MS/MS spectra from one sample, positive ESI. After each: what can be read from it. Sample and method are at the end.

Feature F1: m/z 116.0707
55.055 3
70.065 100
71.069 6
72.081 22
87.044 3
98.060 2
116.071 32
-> Ion formula C5H10NO2+; adduct and structure open. Likely class: Carboxylic acids and derivatives. May be an in-source fragment. Retention time: 0.7 min.
Assigned peaks: 116.071: C5H10NO2+ precursor; 72.081: C4H10N+ (CO2 lost); 70.065: C4H8N+ (CH2O2 lost)

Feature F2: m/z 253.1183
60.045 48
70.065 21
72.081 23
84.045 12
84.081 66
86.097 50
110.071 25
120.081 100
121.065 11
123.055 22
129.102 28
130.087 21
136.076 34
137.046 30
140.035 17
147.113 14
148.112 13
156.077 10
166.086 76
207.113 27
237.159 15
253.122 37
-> C12H16N2O4, [M+H]+: Ser-phe or an isomer (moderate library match). O=C(O)C(Cc1ccccc1)NC(=O)C(N)CO. Compound class: Organic acids and derivatives > Carboxylic acids and derivatives. Retention time: 0.7 min.
Assigned peaks: 207.113: C11H15N2O2+ (CH2O2 lost); 166.086: C9H12NO2+ (C3H5NO2 lost); 136.076: C8H10NO+; 130.087: C6H12NO2+; 129.102: C6H13N2O+; 120.081: C8H10N+; 86.097: C5H12N+; 84.081: C5H10N+; 84.045: C4H6NO+; 72.081: C4H10N+; 70.065: C4H8N+; 60.045: C2H6NO+

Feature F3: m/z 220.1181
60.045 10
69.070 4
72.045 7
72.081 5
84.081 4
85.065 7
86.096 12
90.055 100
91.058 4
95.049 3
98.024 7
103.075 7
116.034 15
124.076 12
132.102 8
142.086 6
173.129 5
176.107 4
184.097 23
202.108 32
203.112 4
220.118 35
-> Level 2: pantothenic acid | C9H17NO5 | [M+H]+ | CC(C)(CO)C(O)C(=O)NCCC(=O)O. (Organooxygen compounds). Retention time: 0.7 min.
Assigned peaks: 220.118: C9H18NO5+ precursor; 202.108: C9H16NO4+ (H2O lost); 184.097: C9H14NO3+ (2 H2O lost); 142.086: C7H12NO2+ (C2H6O3 lost); 124.076: C7H10NO+ (C2H8O4 lost); 116.034: C4H6NO3+ (*C(=O)NCCC(=O)O); 103.075: C5H11O2+ (*C(O)C(C)(C)CO); 98.024: C4H4NO2+; 95.049: C6H7O+; 90.055: C3H8NO2+; 86.096: C5H12N+; 85.065: C5H9O+; 72.045: C3H6NO+; 69.070: C5H9+

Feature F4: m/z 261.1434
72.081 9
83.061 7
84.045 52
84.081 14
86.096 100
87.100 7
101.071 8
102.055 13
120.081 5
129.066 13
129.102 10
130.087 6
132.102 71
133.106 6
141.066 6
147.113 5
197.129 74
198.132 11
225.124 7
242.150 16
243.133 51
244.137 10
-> Ion C11H21N2O5+, likely [M+H]+ of C11H20N2O5; structure open. Likely class: Carboxylic acids and derivatives. Retention time: 0.7 min.
Structure candidates for C11H20N2O5 [M+H]+, most likely first: glutamylisoleucine, CCC(C)C(NC(=O)C(N)CCC(=O)O)C(=O)O: 43%; Glu-Leu, CC(C)CC(NC(=O)C(N)CCC(=O)O)C(=O)O: 3%; gamma-Glu-Ile, CCC(C)C(NC(=O)CCC(N)C(=O)O)C(=O)O: 3%; something else: 51%
Assigned peaks: 243.133: C11H19N2O4+ (H2O lost); 225.124: C11H17N2O3+ (2 H2O lost); 197.129: C10H17N2O2+ (CH2O2 + H2O lost); 147.113: C6H15N2O2+; 141.066: C6H9N2O2+; 132.102: C6H14NO2+; 130.087: C6H12NO2+; 129.102: C6H13N2O+; 129.066: C5H9N2O2+; 120.081: C8H10N+; 102.055: C4H8NO2+; 101.071: C4H9N2O+; 86.096: C5H12N+; 84.081: C5H10N+; 84.045: C4H6NO+; 83.061: C4H7N2+; 72.081: C4H10N+

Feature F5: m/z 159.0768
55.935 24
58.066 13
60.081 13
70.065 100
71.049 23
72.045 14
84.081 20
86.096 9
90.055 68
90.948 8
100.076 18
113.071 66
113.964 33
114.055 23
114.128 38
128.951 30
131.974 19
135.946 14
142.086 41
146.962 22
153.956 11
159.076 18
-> Ion C6H11N2O3+, likely [M+H]+ of C6H10N2O3; structure open. Retention time: 0.7 min.
Structure candidates for C6H10N2O3 [M+H]+, most likely first: 6-methyl-2-oxo-1,3-diazinane-4-carboxylic acid, CC1CC(C(=O)O)NC(=O)N1: 7%; 2-(5-methyl-2-oxoimidazolidin-4-yl)acetic acid, CC1NC(=O)NC1CC(=O)O: 3%; CC(=N)C(=O)NC(C)C(=O)O (in silico): 3%; something else: 87%
Assigned peaks: 159.076: C6H11N2O3+ precursor; 114.055: C5H8NO2+ (CH3NO lost); 113.071: C5H9N2O+ (CH2O2 lost); 100.076: C5H10NO+ (CHNO2 lost); 90.055: C3H8NO2+ (C3H3NO lost); 84.081: C5H10N+ (CHNO3 lost); 72.045: C3H6NO+ (C3H5NO2 lost); 71.049: C4H7O+ (C2H4N2O2 lost); 70.065: C4H8N+ (C2H3NO3 lost); 60.081: C3H10N+ (C3HNO3 lost); 58.066: C3H8N+

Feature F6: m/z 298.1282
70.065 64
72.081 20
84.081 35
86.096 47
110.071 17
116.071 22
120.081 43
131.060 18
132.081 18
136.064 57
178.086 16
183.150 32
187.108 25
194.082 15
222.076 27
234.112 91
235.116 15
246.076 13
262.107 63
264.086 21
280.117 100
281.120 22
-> Ion C14H20NO6+, likely [M+H]+ of C14H19NO6; structure open. Retention time: 0.7 min.
Structure candidates for C14H19NO6 [M+H]+, most likely first: O=C(O)C(Cc1ccccc1)NCC1(O)OCC(O)C1O: 25%; O=C(O)C(Cc1ccccc1)NCC(=O)C(O)C(O)CO: 9%; something else: 66%
Assigned peaks: 280.117: C14H18NO5+ (H2O lost); 264.086: C13H14NO5+ (CH6O lost); 262.107: C14H16NO4+ (2 H2O lost); 246.076: C13H12NO4+ (CH8O2 lost); 234.112: C13H16NO3+ (CH2O2 + H2O lost); 222.076: C11H12NO4+ (C3H8O2 lost); 194.082: C10H12NO3+; 178.086: C10H12NO2+; 132.081: C9H10N+; 120.081: C8H10N+; 116.071: C5H10NO2+; 86.096: C5H12N+; 84.081: C5H10N+; 72.081: C4H10N+; 70.065: C4H8N+

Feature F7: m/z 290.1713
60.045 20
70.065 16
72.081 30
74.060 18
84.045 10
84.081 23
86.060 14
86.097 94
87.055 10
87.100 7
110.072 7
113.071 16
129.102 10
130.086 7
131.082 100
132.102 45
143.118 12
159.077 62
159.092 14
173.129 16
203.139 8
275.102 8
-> Ion C12H24N3O5+, likely [M+H]+ of C12H23N3O5; structure open. Likely class: Carboxylic acids and derivatives. Retention time: 0.7 min.
Structure candidates for C12H23N3O5 [M+H]+, most likely first: Gly-Thr-Leu, CC(C)CC(NC(=O)C(NC(=O)CN)C(C)O)C(=O)O: 14%; Gly-Thr-Ile, CCC(C)C(NC(=O)C(NC(=O)CN)C(C)O)C(=O)O: 3%; something else: 83%
Assigned peaks: 203.139: C9H19N2O3+ (C3H5NO2 lost); 173.129: C8H17N2O2+; 159.092: C10H11N2+; 159.077: C6H11N2O3+; 143.118: C7H15N2O+; 132.102: C6H14NO2+; 131.082: C5H11N2O2+; 130.086: C6H12NO2+; 129.102: C6H13N2O+; 113.071: C5H9N2O+; 110.072: C5H8N3+; 87.055: C3H7N2O+; 86.097: C5H12N+; 86.060: C4H8NO+; 84.081: C5H10N+; 84.045: C4H6NO+; 74.060: C3H8NO+; 72.081: C4H10N+; 70.065: C4H8N+; 60.045: C2H6NO+

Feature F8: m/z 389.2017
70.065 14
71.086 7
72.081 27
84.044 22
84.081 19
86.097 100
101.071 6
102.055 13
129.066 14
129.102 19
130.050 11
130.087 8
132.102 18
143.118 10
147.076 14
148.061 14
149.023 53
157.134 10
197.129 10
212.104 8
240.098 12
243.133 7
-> Ion C16H29N4O7+, likely [M+H]+ of C16H28N4O7; structure open. Retention time: 0.8 min.
Assigned peaks: 243.133: C11H19N2O4+; 240.098: C10H14N3O4+; 212.104: C9H14N3O3+; 197.129: C10H17N2O2+; 157.134: C8H17N2O+; 149.023: C8H5O3+; 148.061: C5H10NO4+; 147.076: C5H11N2O3+; 143.118: C7H15N2O+; 132.102: C6H14NO2+; 130.087: C6H12NO2+; 130.050: C5H8NO3+; 129.102: C6H13N2O+; 129.066: C5H9N2O2+; 102.055: C4H8NO2+; 101.071: C4H9N2O+; 86.097: C5H12N+; 84.081: C5H10N+; 84.044: C4H6NO+; 72.081: C4H10N+; 71.086: C5H11+; 70.065: C4H8N+

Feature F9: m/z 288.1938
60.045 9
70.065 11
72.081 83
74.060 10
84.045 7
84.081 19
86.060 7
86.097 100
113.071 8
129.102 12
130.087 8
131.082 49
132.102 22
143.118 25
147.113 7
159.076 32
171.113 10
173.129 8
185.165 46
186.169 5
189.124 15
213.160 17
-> Ion C13H26N3O4+, likely [M+H]+ of C13H25N3O4; structure open. Likely class: Polypeptides. Retention time: 0.8 min.
Assigned peaks: 213.160: C11H21N2O2+ (C2H5NO2 lost); 189.124: C8H17N2O3+ (C5H9NO lost); 185.165: C10H21N2O+; 173.129: C8H17N2O2+; 171.113: C8H15N2O2+; 159.076: C6H11N2O3+; 147.113: C6H15N2O2+; 143.118: C7H15N2O+; 132.102: C6H14NO2+; 131.082: C5H11N2O2+; 130.087: C6H12NO2+; 129.102: C6H13N2O+; 113.071: C5H9N2O+; 86.097: C5H12N+; 86.060: C4H8NO+; 84.081: C5H10N+; 84.045: C4H6NO+; 74.060: C3H8NO+; 72.081: C4H10N+; 70.065: C4H8N+; 60.045: C2H6NO+

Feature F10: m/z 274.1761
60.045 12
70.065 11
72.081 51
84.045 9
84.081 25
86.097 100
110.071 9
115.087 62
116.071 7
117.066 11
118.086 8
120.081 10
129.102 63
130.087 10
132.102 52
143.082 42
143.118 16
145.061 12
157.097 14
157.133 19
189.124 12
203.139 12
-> Ion C12H24N3O4+, likely [M+H]+ of C12H23N3O4; structure open. Retention time: 0.9 min.
Assigned peaks: 203.139: C9H19N2O3+ (C3H5NO lost); 189.124: C8H17N2O3+ (C4H7NO lost); 157.133: C8H17N2O+; 157.097: C7H13N2O2+; 145.061: C5H9N2O3+; 143.118: C7H15N2O+; 143.082: C6H11N2O2+; 132.102: C6H14NO2+; 130.087: C6H12NO2+; 129.102: C6H13N2O+; 120.081: C8H10N+; 118.086: C5H12NO2+; 117.066: C4H9N2O2+; 116.071: C5H10NO2+; 115.087: C5H11N2O+; 110.071: C5H8N3+; 86.097: C5H12N+; 84.081: C5H10N+; 84.045: C4H6NO+; 72.081: C4H10N+; 70.065: C4H8N+; 60.045: C2H6NO+

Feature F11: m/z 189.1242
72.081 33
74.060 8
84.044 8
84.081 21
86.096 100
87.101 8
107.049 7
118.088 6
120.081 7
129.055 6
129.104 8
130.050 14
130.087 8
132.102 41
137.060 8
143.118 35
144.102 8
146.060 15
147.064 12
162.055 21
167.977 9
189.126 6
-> Ion C8H17N2O3+, likely [M+H]+ of C8H16N2O3; structure open. Likely class: Carboxylic acids and derivatives. Retention time: 0.9 min.
Structure candidates for C8H16N2O3 [M+H]+, most likely first: Gly-Leu, CC(C)CC(NC(=O)CN)C(=O)O: 21%; Gly-Ile, CCC(C)C(NC(=O)CN)C(=O)O: 16%; something else: 63%
Assigned peaks: 144.102: C7H14NO2+ (CH3NO lost); 143.118: C7H15N2O+ (CH2O2 lost); 132.102: C6H14NO2+ (C2H3NO lost); 130.087: C6H12NO2+ (C2H5NO lost); 130.050: C5H8NO3+ (C3H9N lost); 129.055: C6H9O3+ (C2H8N2 lost); 118.088: C5H12NO2+ (C3H5NO lost); 107.049: C7H7O+ (CH10N2O2 lost); 86.096: C5H12N+; 84.081: C5H10N+; 84.044: C4H6NO+; 74.060: C3H8NO+; 72.081: C4H10N+

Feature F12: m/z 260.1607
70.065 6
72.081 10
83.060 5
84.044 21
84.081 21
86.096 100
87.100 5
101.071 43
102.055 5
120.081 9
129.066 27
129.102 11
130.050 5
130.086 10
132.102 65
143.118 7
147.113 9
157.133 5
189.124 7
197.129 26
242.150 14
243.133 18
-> Ion C11H22N3O4+, likely [M+H]+ of C11H21N3O4; structure open. Likely class: Carboxylic acids and derivatives. Retention time: 0.9 min.
Assigned peaks: 243.133: C11H19N2O4+ (NH3 lost); 242.150: C11H20N3O3+ (H2O lost); 197.129: C10H17N2O2+ (CH5NO2 lost); 189.124: C8H17N2O3+ (C3H5NO lost); 157.133: C8H17N2O+; 147.113: C6H15N2O2+; 143.118: C7H15N2O+; 132.102: C6H14NO2+; 130.086: C6H12NO2+; 130.050: C5H8NO3+; 129.102: C6H13N2O+; 129.066: C5H9N2O2+; 120.081: C8H10N+; 102.055: C4H8NO2+; 101.071: C4H9N2O+; 86.096: C5H12N+; 84.081: C5H10N+; 84.044: C4H6NO+; 83.060: C4H7N2+; 72.081: C4H10N+; 70.065: C4H8N+

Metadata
Organism: Mus musculus
Mass spectrometer: Q-Exactive
Study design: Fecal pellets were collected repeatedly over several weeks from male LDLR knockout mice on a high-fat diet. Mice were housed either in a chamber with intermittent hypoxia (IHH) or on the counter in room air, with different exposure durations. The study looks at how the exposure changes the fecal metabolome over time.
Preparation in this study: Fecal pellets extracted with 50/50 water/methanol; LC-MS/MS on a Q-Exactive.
This injection: genotype: LDLR knockout; extract: 50/50 water/methanol; treatment: room air control; dose: 8 weeks; cage: 3; setting: On counter; latitude and longitude as deposited: 32.84 N, 117.26 W; time: collection 1; material: feces; medium: high-fat diet
Study: Mouse Fecal Metabolites
Repository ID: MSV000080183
